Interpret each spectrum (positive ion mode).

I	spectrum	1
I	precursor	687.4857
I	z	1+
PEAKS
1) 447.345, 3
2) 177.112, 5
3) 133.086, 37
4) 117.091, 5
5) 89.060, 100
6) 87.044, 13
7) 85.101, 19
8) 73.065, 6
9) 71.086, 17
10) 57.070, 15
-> Ion C34H71O13+, likely [M+H]+ of C34H70O13; structure open. Class: Organooxygen compounds. Estimated probability 0.95. Observed at 431 s.
Chance of each structure for C34H70O13 [M+H]+: CCCCCCCCCCOCCOCCOCCOCCOCCOCCOCCOCCOCCOCCOCCOCCO, p=48%; none of these, p=52%

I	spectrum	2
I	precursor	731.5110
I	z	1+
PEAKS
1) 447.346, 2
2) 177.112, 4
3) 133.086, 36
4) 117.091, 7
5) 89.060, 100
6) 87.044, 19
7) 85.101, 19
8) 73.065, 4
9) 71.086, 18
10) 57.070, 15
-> Ion formula C36H75O14+; adduct and structure open. Class: Organooxygen compounds. Estimated probability 0.95. Observed at 431 s.

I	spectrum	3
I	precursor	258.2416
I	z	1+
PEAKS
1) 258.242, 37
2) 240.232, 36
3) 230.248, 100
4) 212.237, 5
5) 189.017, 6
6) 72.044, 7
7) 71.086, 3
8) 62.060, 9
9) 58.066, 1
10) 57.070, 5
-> Ion formula C15H32NO2+; adduct and structure open. Estimated probability 1.00. Observed at 431 s.

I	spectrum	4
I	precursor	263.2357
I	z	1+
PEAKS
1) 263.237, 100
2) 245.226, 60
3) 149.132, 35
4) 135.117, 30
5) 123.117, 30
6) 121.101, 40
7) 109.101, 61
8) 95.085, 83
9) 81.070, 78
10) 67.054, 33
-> Ion formula C18H31O+; adduct and structure open. Estimated probability 1.00. Observed at 432 s.

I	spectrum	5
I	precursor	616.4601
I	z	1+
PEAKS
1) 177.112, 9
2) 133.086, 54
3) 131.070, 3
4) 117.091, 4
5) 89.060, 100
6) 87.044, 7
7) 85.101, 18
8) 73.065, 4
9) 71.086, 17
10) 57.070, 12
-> Ion C30H66NO11+, likely [M+NH4]+ of C30H62O11; structure open. Class: Organooxygen compounds. Estimated probability 0.99. Observed at 432 s.
Chance of each structure for C30H62O11 [M+NH4]+: CCCCCCCCCCOCCOCCOCCOCCOCCOCCOCCOCCOCCOCCO, p=46%; none of these, p=54%

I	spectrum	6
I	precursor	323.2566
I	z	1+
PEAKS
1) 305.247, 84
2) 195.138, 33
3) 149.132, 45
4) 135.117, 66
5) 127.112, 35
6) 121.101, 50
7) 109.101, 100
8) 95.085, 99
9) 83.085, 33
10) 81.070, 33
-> Ion formula C20H35O3+; adduct and structure open. Estimated probability 1.00. Observed at 434 s.
Chance of each structure: Imbricatolic Acid, C=C1CCC2C(C)(C(=O)O)CCCC2(C)C1CCC(C)CCO as [M+H]+, p=6%; CC(CCC1C(C)(O)CCC2C(C)(C)C(O)CCC12C)CC(=O)O as [M+H-H2O]+, p=4%; none of these, p=90%

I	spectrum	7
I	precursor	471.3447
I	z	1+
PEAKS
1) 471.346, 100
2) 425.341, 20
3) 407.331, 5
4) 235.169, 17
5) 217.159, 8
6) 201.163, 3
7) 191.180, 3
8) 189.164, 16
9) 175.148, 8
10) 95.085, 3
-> Tentative: enoxolone (C30H46O4, [M+H]+), CC1(C(=O)O)CCC2(C)CCC3(C)C(=CC(=O)C4C5(C)CCC(O)C(C)(C)C5CCC43C)C2C1, or a close isomer. The spectrum does not separate it from CC1(C(=O)O)CCC2(C)CCC3(C)C(=C2C1)CC(=O)C1C2(C)CCC(O)C(C)(C)C2CCC13C. Observed at 435 s.

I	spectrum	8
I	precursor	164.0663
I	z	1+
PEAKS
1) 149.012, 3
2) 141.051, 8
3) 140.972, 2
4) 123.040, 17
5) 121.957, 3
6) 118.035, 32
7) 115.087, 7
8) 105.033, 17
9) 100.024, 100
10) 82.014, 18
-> Unassigned. Observed at 440 s.

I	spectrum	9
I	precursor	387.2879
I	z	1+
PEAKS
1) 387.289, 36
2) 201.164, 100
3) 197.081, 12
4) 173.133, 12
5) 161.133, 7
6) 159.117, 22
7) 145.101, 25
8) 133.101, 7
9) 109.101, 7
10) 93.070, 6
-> Ion formula C25H39O3+; adduct and structure open. Estimated probability 0.99. Observed at 443 s.

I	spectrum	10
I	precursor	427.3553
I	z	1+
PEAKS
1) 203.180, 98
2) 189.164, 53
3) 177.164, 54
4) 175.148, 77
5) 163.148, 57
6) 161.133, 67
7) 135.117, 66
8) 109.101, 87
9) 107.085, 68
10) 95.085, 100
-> Ion formula C29H47O2+; adduct and structure open. Estimated probability 0.97. Observed at 444 s.

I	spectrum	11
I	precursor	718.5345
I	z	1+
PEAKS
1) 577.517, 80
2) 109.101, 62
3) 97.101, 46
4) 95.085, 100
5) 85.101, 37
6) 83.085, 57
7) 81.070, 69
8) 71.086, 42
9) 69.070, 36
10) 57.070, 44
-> PE 34:1, C39H76NO8P, [M+H]+; phosphatidylethanolamine by its class-specific fragments. Observed at 445 s.

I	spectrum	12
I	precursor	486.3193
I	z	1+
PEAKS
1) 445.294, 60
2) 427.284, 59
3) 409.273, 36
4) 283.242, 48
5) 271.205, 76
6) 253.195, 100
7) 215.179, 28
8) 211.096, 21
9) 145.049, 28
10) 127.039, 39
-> Tentative composition C29H44NO5+. Estimated probability 0.61. Observed at 453 s.

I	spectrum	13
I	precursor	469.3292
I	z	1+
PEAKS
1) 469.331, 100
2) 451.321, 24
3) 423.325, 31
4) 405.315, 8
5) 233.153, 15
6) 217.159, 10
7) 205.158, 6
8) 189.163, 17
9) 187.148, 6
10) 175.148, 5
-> Ion formula C30H45O4+; adduct and structure open. Estimated probability 1.00. Observed at 455 s.

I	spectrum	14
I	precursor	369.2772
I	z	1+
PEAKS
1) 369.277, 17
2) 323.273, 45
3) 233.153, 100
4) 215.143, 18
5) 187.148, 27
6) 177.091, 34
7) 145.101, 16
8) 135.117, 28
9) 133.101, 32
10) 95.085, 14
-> Ion formula C25H37O2+; adduct and structure open. Estimated probability 1.00. Observed at 456 s.

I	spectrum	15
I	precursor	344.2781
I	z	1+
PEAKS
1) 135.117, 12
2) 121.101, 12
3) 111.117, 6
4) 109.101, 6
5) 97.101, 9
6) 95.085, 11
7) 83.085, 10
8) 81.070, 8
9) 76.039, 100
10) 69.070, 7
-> Ion formula C19H38NO4+; adduct and structure open. Estimated probability 1.00. Observed at 457 s.

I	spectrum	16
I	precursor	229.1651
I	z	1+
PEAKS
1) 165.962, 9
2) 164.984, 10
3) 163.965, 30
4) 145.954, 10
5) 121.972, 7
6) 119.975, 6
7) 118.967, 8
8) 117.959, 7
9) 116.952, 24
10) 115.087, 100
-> Ion formula C10H21N4O2+; adduct and structure open. Estimated probability 0.99. Observed at 461 s.

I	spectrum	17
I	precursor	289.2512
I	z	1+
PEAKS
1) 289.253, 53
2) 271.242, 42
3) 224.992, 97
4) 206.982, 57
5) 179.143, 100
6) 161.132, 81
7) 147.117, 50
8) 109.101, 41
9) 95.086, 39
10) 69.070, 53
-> Ion formula C20H33O+; adduct and structure open. Estimated probability 1.00. Observed at 461 s.

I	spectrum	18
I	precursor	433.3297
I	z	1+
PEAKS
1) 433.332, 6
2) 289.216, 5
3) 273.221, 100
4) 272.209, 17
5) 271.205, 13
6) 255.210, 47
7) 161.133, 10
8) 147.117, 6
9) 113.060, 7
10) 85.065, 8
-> Ion C27H45O4+, likely [M+H]+ of C27H44O4; structure open. Estimated probability 0.91. Observed at 461 s.

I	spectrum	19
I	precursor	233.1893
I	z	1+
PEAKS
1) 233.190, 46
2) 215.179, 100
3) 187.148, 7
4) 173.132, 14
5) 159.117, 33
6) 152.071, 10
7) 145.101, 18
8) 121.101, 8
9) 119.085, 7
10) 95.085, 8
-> Ion formula C16H25O+; adduct and structure open. Estimated probability 1.00. Observed at 462 s.

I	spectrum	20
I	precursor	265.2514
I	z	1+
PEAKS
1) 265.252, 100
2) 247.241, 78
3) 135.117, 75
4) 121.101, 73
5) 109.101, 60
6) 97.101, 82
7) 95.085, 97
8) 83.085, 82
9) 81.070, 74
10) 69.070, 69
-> Ion formula C18H33O+; adduct and structure open. Class: Fatty Acyls. Estimated probability 1.00. Observed at 464 s.

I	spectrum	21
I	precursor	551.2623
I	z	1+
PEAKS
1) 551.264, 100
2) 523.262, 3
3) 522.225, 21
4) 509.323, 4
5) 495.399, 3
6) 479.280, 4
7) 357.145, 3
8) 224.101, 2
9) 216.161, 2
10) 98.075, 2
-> Unknown. Observed at 465 s.

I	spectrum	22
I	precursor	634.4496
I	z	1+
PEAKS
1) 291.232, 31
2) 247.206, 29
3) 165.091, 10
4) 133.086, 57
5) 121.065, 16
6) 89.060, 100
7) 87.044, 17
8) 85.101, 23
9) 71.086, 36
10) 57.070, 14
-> [M+NH4]+, C33H60O10, CCCCCCCCCc1ccc(OCCOCCOCCOCCOCCOCCOCCOCCOCCO)cc1, Nonoxynol-9 [level 2]. Observed at 466 s.

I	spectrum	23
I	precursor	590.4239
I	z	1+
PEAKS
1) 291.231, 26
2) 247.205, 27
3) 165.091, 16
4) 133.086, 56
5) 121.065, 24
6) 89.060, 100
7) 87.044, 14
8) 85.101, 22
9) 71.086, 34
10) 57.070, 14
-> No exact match. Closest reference: Nonoxynol-9, CCCCCCCCCc1ccc(OCCOCCOCCOCCOCCOCCOCCOCCOCCO)cc1 ([M+NH4]+ 634.4525), shifted by -44.0262 (-C2H4O). That gives C31H56O9 ([M+NH4]+). Treat the relationship as a lead only. Observed at 468 s.

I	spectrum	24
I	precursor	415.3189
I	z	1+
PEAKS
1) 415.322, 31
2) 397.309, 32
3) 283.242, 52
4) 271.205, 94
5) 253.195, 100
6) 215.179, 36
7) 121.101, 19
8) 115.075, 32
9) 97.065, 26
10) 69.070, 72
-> Ion formula C27H43O3+; adduct and structure open. Estimated probability 1.00. Observed at 468 s.
Chance of each structure for C27H42O3 [M+H]+: Smilagenone, CC1CCC2(OC1)OC1CC3C4CCC5CC(=O)CCC5(C)C4CCC3(C)C1C2C, p=22%; CC1CCC2(OC1)OC1C(=O)C3C4CCC5CCCCC5(C)C4CCC3(C)C1C2C, p=4%; none of these, p=74%

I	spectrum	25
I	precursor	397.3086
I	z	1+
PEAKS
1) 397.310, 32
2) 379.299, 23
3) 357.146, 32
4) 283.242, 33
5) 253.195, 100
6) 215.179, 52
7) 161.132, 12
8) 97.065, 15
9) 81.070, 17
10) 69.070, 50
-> Ion formula C27H41O2+; adduct and structure open. Estimated probability 1.00. Co-elutes with scan 24, which gives this ion as a fragment: possibly formed in the source. Observed at 469 s.

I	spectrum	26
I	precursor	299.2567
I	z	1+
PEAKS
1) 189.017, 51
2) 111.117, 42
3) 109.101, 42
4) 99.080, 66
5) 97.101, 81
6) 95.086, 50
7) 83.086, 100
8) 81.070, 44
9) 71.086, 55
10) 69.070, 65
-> Ion formula C18H35O3+; adduct and structure open. Estimated probability 1.00. Observed at 469 s.

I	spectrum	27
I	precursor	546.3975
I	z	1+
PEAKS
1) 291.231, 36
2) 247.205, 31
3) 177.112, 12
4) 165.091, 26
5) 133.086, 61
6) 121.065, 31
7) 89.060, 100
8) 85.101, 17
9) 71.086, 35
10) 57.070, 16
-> Ion C29H56NO8+, likely [M+NH4]+ of C29H52O8; structure open. Estimated probability 0.98. Observed at 469 s.
Chance of each structure for C29H52O8 [M+NH4]+: CCCCCCCCCc1ccc(OCCOCCOCCOCCOCCOCCOCCO)cc1, p=49%; CCCCCCC(C)(C)c1ccc(OCCOCCOCCOCCOCCOCCOCCO)cc1, p=6%; CCC(C)CCC(CC)c1ccc(OCCOCCOCCOCCOCCOCCOCCO)cc1, p=5%; CC(C)CCCCCCc1ccc(OCCOCCOCCOCCOCCOCCOCCO)cc1, p=3%; none of these, p=37%

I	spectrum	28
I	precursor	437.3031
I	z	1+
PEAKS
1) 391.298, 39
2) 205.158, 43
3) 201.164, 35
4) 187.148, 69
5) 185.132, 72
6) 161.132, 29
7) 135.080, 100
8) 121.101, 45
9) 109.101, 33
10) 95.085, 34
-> Ion formula C29H41O3+; adduct and structure open. Estimated probability 0.99. Observed at 470 s.

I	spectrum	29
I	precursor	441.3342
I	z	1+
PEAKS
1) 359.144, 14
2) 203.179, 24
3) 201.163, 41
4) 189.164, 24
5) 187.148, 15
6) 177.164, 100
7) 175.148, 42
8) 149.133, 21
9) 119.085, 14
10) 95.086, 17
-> Level 3: related to the [M+H-H2O]+ ion of arjunic acid, CC1(C)CCC2(C(=O)O)CCC3(C)C(=CCC4C5(C)CC(O)C(O)C(C)(C)C5CCC43C)C2C1O, with -CH2O (-30.0106 Da). That gives C29H45O3+. Treat the relationship as a lead only. Observed at 472 s.

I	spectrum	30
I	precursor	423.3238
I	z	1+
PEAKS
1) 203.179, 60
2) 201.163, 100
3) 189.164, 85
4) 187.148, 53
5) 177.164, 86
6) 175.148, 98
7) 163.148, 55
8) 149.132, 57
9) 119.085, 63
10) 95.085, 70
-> Ion formula C29H43O2+; adduct and structure open. Class: Prenol lipids. Estimated probability 1.00. Observed at 472 s.

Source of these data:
Species named by the depositors: Mammalia
Acquired on: Q Exactive
Study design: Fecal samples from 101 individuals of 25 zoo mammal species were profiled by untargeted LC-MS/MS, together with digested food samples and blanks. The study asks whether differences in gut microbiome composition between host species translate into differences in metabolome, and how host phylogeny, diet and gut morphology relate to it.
Method: LC-MS/MS, Q Exactive, DDA
Project: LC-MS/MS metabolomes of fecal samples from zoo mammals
